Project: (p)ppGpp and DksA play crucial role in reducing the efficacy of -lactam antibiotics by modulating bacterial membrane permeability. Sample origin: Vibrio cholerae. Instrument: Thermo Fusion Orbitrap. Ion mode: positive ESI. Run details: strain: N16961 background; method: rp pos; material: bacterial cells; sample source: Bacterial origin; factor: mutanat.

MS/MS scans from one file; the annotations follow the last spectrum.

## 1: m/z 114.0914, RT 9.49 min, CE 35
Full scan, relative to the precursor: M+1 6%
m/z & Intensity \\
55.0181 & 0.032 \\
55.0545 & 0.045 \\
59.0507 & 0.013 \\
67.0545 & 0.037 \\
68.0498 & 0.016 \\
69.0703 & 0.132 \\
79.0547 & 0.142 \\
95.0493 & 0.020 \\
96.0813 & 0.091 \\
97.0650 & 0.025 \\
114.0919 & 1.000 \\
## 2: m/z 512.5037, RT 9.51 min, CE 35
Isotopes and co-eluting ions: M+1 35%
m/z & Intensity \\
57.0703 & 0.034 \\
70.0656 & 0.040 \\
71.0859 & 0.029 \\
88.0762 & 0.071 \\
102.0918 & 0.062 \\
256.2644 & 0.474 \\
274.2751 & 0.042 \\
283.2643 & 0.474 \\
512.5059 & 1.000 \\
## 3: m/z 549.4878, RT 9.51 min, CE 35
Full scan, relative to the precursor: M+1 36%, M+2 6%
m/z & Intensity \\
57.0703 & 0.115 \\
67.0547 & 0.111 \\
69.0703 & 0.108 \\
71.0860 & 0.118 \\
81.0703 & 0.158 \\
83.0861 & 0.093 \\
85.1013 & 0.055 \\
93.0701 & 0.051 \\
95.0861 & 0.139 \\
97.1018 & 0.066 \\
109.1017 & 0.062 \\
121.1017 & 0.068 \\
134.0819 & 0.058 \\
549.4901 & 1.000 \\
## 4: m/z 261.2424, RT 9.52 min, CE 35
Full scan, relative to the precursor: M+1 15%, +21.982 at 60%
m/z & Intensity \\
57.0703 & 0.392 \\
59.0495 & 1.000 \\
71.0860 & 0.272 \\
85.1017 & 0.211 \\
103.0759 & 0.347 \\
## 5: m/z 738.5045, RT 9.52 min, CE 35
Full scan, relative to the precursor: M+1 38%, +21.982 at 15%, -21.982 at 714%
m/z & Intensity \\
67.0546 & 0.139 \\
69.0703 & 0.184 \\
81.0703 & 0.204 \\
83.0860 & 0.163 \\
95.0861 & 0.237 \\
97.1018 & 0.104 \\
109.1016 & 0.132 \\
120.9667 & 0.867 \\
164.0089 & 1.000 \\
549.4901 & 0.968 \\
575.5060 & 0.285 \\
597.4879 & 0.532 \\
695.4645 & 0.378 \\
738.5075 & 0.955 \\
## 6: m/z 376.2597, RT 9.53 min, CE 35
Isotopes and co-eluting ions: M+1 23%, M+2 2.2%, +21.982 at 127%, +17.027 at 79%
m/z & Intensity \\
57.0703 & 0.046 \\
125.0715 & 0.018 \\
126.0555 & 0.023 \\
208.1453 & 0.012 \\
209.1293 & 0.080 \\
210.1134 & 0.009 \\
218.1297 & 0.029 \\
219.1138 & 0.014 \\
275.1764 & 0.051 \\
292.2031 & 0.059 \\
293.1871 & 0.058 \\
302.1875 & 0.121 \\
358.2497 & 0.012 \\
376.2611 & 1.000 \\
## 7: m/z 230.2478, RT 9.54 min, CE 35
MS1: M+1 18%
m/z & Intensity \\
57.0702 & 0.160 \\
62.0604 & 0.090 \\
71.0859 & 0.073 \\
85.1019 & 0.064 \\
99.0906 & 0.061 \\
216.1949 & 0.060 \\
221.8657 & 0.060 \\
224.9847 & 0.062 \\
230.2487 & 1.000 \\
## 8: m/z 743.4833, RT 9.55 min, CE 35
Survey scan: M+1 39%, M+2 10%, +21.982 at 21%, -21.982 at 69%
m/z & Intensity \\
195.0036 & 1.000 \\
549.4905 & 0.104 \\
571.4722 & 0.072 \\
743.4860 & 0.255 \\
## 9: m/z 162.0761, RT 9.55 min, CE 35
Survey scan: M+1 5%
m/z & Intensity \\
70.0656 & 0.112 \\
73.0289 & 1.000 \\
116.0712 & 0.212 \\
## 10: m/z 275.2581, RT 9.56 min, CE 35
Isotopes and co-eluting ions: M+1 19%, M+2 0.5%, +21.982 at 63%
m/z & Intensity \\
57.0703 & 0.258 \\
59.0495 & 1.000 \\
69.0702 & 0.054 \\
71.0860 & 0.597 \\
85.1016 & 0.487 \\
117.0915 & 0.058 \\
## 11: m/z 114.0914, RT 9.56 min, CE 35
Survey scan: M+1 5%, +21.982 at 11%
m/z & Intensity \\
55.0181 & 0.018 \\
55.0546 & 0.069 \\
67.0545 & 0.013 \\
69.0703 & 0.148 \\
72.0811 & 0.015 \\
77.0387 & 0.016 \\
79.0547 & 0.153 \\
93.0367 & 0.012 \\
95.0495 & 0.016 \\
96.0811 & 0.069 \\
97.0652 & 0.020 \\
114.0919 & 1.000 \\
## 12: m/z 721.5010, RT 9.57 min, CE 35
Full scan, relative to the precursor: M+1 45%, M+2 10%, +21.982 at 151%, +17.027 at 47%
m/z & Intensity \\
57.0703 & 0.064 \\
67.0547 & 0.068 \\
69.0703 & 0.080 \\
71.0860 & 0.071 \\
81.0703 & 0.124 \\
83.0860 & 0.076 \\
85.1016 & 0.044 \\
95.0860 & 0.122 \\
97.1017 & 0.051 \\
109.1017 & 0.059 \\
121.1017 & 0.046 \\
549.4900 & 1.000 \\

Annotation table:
1 (114.0914): The ion is C6H12NO+.
2 (512.5037): The ion is C32H66NO3+.
3 (549.4878): The ion is C35H65O4+. Likely class: Glycerolipids.
4 (261.2424): C15H33O3+; most likely C15H32O3 as [M+H]+. No structure assigned.
Candidates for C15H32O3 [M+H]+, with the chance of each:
  1-[2-(2-methoxyethoxy)ethoxy]decane, CCCCCCCCCCOCCOCCOC, p=0.45
  none of these, p=0.55
5 (738.5045): C39H74NNaO8P+; most likely C39H74NO8P as [M+Na]+. No structure assigned.
6 (376.2597): The ion is C21H34N3O3+. Likely class: Benzene and substituted derivatives.
7 (230.2478): The ion is C14H32NO+.
8 (743.4833): C38H73NaO10P+; most likely C38H73O10P as [M+Na]+. No structure assigned. Likely class: Glycerophospholipids.
9 (162.0761): The ion is C6H12NO4+.
10 (275.2581): C16H35O3+; most likely C16H34O3 as [M+H]+. No structure assigned.
Candidates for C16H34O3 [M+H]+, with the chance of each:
  1-(1-decoxypropan-2-yloxy)propan-2-ol, CCCCCCCCCCOCC(C)OCC(C)O, p=0.11
  CC(C)CCCC(C)CCOCC(C)OCC(C)O (in silico), p=0.08
  none of these, p=0.81
11 (114.0914): The ion is C6H12NO+.
12 (721.5010): C38H74O10P+; most likely C38H73O10P as [M+H]+. No structure assigned.
